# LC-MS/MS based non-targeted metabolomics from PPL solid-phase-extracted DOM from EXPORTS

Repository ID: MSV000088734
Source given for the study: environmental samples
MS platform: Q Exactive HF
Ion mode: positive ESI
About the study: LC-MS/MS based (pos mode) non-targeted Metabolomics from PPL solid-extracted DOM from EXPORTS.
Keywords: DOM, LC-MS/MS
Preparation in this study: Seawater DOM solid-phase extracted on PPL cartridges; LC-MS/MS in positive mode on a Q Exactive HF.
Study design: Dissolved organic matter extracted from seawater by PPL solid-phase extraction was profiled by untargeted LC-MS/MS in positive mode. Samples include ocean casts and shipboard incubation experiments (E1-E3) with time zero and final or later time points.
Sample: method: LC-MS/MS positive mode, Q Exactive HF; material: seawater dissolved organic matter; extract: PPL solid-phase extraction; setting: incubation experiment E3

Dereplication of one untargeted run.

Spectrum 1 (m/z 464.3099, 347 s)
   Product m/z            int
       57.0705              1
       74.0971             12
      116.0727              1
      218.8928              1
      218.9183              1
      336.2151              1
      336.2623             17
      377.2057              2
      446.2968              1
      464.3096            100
C23H43N3NaO5+; most likely C23H43N3O5 as [M+Na]+. No structure assigned. This ion alone may not settle the call. Estimated probability 0.90.

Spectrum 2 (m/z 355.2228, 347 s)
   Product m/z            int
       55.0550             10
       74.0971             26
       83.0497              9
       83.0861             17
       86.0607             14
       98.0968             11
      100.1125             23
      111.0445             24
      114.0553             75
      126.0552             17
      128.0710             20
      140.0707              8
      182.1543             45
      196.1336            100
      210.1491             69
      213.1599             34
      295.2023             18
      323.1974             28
Assigned ions: 210.1491 C12H20NO2+, 196.1336 C11H18NO2+, 182.1543 C11H20NO+, 114.0553 C5H8NO2+. C18H31N2O5+; most likely C18H30N2O5 as [M+H]+. No structure assigned. Estimated probability 0.73.

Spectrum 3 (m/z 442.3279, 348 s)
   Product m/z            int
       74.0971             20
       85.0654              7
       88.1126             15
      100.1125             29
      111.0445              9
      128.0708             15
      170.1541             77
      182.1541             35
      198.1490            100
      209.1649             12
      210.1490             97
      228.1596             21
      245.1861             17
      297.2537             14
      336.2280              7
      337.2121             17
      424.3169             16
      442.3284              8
Fragment formulas: 210.1490 C12H20NO2+, 198.1490 C11H20NO2+, 182.1541 C11H20NO+, 170.1541 C10H20NO+. C23H44N3O5+; most likely C23H43N3O5 as [M+H]+. No structure assigned. Estimated probability 0.97.

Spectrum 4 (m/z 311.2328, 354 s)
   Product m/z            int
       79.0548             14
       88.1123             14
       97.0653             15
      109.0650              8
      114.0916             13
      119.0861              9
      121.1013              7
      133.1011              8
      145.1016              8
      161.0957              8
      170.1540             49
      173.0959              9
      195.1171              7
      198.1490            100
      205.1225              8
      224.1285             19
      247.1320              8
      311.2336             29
Fragment formulas: 224.1285 C12H18NO3+, 198.1490 C11H20NO2+, 170.1540 C10H20NO+. Composition C17H31N2O3+; not identified further. Estimated probability 0.99.

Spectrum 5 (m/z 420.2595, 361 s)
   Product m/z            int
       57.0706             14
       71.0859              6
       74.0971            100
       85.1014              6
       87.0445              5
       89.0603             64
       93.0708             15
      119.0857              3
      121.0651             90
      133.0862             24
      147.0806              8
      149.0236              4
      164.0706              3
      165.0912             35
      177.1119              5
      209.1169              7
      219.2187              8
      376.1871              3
Main product ions: 165.0912 C10H13O2+, 121.0651 C8H9O+, 89.0603 C4H9O2+. Composition C20H38NO8+; not identified further. Likely class: Phenol ethers. Estimated probability 0.99.

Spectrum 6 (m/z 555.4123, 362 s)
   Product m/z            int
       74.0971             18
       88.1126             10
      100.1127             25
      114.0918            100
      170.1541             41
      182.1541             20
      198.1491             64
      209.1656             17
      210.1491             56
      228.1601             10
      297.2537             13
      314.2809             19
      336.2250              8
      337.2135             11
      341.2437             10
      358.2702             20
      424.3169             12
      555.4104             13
Fragments: 210.1491 C12H20NO2+, 198.1491 C11H20NO2+, 170.1541 C10H20NO+, 114.0918 C6H12NO+. C29H55N4O6+; most likely C29H54N4O6 as [M+H]+. No structure assigned. Likely class: Fatty Acyls. Estimated probability 0.99.

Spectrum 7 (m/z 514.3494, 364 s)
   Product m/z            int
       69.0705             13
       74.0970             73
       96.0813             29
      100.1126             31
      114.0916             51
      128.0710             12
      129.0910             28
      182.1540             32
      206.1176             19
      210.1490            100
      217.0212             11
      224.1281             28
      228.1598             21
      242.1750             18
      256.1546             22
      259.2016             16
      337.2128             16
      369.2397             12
Main product ions: 210.1490 C12H20NO2+, 74.0970 C4H12N+. C26H48N3O7+; most likely C26H47N3O7 as [M+H]+. No structure assigned. Likely class: Fatty Acyls. Estimated probability 0.98.
Candidates for C26H47N3O7 [M+H]+, with the chance of each: COC(=O)CCCCCNC(=O)CCCCCNC(=O)CCCCCNC(=O)CCCCC(=O)OC 0.46; not listed 0.54

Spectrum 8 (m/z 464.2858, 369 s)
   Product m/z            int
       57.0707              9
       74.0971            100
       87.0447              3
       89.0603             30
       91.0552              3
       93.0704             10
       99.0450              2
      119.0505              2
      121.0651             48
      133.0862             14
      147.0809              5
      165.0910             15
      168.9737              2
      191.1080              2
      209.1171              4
Composition C22H42NO9+; not identified further. Likely class: Phenol ethers. Estimated probability 0.92.

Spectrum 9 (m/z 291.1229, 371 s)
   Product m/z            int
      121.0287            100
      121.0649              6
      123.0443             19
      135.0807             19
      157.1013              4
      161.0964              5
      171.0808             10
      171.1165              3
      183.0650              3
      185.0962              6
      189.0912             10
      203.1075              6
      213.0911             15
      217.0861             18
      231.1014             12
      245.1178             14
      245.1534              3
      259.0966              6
Assigned ions: 217.0861 C13H13O3+, 135.0807 C9H11O+, 123.0443 C7H7O2+, 121.0287 C7H5O2+. C16H19O5+; most likely C16H18O5 as [M+H]+. No structure assigned. Estimated probability 0.86.

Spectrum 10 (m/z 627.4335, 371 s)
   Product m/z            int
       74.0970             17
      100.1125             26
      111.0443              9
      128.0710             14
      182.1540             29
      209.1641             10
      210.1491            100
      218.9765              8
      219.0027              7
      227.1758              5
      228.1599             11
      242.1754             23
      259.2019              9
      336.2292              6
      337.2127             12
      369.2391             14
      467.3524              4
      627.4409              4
Main product ions: 210.1491 C12H20NO2+, 182.1540 C11H20NO+. C32H59N4O8+; most likely C32H58N4O8 as [M+H]+. No structure assigned. Estimated probability 0.97.

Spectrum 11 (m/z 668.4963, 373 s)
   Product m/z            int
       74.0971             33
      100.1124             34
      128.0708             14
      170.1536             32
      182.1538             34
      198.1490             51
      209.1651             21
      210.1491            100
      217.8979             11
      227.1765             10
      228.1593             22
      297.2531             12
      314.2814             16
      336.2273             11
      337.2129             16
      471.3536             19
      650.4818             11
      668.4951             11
Peaks explained: 210.1491 C12H20NO2+, 198.1490 C11H20NO2+. C35H66N5O7+; most likely C35H65N5O7 as [M+H]+. No structure assigned. Estimated probability 0.94.

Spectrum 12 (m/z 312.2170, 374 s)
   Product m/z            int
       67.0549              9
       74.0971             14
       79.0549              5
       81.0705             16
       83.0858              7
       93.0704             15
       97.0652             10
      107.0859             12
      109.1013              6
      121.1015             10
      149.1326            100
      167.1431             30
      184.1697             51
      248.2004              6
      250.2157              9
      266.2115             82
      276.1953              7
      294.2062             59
Composition C17H30NO4+; not identified further. Estimated probability 1.00.

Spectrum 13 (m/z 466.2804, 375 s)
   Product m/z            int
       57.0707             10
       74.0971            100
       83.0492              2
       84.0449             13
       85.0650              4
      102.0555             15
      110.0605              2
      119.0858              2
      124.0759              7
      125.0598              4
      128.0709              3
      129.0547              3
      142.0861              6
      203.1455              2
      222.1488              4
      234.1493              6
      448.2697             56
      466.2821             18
Assigned ions: 448.2697 C25H38NO6+, 102.0555 C4H8NO2+, 74.0971 C4H12N+. Tentative composition C25H40NO7+. Estimated probability 0.67.

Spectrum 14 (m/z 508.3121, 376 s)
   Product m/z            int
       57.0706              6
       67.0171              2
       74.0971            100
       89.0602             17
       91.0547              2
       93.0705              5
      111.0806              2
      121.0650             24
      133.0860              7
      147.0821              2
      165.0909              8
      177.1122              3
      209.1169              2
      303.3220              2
Peaks explained: 165.0909 C10H13O2+, 133.0860 C6H13O3+, 121.0650 C8H9O+, 89.0602 C4H9O2+. Composition C24H46NO10+; not identified further. Estimated probability 0.94.

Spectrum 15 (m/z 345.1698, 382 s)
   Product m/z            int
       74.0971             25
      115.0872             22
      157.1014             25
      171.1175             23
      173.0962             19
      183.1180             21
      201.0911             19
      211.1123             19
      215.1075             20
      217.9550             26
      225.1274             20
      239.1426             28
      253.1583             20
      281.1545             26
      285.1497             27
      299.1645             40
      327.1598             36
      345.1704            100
Fragment formulas: 327.1598 C20H23O4+, 299.1645 C19H23O3+, 285.1497 C18H21O3+. Composition C20H25O5+; not identified further. Estimated probability 1.00.

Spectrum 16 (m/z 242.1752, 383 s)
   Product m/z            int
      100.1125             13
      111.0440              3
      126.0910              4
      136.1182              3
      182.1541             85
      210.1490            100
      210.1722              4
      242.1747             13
Fragments: 210.1490 C12H20NO2+, 182.1541 C11H20NO+, 100.1125 C6H14N+. C13H24NO3+; most likely C13H23NO3 as [M+H]+. No structure assigned. Estimated probability 0.99.

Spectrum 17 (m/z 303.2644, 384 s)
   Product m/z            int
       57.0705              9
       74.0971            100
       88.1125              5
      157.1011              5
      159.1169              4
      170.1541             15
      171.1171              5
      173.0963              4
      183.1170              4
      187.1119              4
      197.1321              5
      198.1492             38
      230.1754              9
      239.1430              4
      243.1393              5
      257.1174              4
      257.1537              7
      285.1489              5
Composition C16H35N2O3+; not identified further. This ion alone may not settle the call. Estimated probability 0.91.

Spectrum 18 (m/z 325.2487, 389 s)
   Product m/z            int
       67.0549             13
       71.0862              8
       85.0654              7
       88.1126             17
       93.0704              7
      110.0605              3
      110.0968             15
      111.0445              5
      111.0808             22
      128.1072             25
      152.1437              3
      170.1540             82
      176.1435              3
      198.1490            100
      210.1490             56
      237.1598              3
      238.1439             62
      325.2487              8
Assigned ions: 238.1439 C13H20NO3+, 210.1490 C12H20NO2+, 198.1490 C11H20NO2+, 170.1540 C10H20NO+, 128.1072 C7H14NO+, 111.0808 C7H11O+. Composition C18H33N2O3+; not identified further. Estimated probability 0.96.

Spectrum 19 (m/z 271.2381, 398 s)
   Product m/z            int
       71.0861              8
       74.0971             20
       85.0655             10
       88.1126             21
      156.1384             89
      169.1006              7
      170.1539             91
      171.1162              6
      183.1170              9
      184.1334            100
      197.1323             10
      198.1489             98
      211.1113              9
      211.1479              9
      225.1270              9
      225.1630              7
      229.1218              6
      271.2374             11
Fragments: 198.1489 C11H20NO2+, 184.1334 C10H18NO2+. C15H31N2O2+; most likely C15H30N2O2 as [M+H]+. No structure assigned. Estimated probability 0.98.
Candidates for C15H30N2O2 [M+H]+, with the chance of each: CCCCCNC(=O)CCCCC(=O)NCCCC (in silico) 0.15; not listed 0.85

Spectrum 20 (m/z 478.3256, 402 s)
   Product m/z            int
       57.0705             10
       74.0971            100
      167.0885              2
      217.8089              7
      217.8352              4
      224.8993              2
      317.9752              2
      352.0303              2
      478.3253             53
C24H45N3NaO5+; most likely C24H45N3O5 as [M+Na]+. No structure assigned. This ion alone may not settle the call. Estimated probability 0.91.

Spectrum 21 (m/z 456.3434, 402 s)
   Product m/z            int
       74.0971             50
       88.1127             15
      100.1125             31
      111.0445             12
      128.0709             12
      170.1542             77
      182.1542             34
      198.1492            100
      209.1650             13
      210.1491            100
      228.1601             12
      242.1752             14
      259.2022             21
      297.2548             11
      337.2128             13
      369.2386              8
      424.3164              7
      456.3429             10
Fragment formulas: 210.1491 C12H20NO2+, 198.1492 C11H20NO2+. C24H46N3O5+; most likely C24H45N3O5 as [M+H]+. No structure assigned. Estimated probability 0.97.

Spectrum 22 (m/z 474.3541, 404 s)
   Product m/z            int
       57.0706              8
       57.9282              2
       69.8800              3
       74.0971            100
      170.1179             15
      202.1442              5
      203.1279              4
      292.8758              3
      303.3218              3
Composition C24H48N3O6+; not identified further. This ion alone may not settle the call. Estimated probability 0.90.

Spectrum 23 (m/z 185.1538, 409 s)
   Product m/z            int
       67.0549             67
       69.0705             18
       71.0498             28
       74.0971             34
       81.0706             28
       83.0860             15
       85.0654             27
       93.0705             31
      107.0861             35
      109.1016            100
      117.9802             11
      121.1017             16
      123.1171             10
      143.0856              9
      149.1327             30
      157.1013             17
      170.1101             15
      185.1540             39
Assigned ions: 109.1016 C8H13+, 107.0861 C8H11+, 67.0549 C5H7+. C11H21O2+; most likely C11H20O2 as [M+H]+. No structure assigned. Estimated probability 0.92.

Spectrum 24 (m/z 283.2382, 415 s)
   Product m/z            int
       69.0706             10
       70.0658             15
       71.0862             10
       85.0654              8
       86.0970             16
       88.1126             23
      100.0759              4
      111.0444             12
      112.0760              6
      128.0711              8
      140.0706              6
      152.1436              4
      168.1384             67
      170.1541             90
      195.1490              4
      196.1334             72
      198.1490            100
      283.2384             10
Assigned ions: 198.1490 C11H20NO2+, 196.1334 C11H18NO2+, 170.1541 C10H20NO+. Composition C16H31N2O2+; not identified further. Estimated probability 0.99.

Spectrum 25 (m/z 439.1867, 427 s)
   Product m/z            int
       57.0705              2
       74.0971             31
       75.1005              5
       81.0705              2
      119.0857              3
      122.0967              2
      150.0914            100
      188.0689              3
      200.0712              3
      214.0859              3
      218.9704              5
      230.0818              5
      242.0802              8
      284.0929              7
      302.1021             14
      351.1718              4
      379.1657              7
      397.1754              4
Fragments: 150.0914 C9H12NO+, 74.0971 C4H12N+. Composition C24H27N2O6+; not identified further. Estimated probability 0.95.

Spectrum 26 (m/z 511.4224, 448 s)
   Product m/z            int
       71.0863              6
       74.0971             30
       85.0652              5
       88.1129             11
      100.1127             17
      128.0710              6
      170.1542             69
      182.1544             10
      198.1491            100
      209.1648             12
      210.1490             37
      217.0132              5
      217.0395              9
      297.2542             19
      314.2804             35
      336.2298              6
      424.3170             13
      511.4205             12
Fragment formulas: 210.1490 C12H20NO2+, 198.1491 C11H20NO2+, 170.1542 C10H20NO+. C28H55N4O4+; most likely C28H54N4O4 as [M+H]+. No structure assigned. Estimated probability 0.96.
Candidates for C28H54N4O4 [M+H]+, with the chance of each: CCCCCNC(=O)CCCCC(=O)NCCCCCCNC(=O)CCCCC(=O)NCCCCC (in silico) 0.17; not listed 0.83

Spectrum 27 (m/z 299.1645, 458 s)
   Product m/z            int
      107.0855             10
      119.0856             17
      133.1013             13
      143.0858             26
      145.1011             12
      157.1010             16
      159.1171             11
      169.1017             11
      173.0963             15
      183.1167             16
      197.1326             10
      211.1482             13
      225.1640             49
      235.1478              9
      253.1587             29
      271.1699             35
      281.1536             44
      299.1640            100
Fragment formulas: 271.1699 C18H23O2+, 253.1587 C18H21O+, 225.1640 C17H21+, 183.1167 C14H15+, 143.0858 C11H11+, 119.0856 C9H11+. Composition C19H23O3+; not identified further. Estimated probability 1.00.

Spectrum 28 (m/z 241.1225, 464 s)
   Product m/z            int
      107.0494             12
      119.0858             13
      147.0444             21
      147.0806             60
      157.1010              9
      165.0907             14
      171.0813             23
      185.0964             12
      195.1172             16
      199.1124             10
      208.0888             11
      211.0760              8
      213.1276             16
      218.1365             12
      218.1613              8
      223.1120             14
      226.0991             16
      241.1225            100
Peaks explained: 171.0813 C12H11O+, 147.0806 C10H11O+. Composition C16H17O2+; not identified further. Estimated probability 0.99.

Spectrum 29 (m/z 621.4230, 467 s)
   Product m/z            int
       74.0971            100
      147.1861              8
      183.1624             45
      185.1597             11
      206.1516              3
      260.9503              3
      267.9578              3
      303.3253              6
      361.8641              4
No annotation.
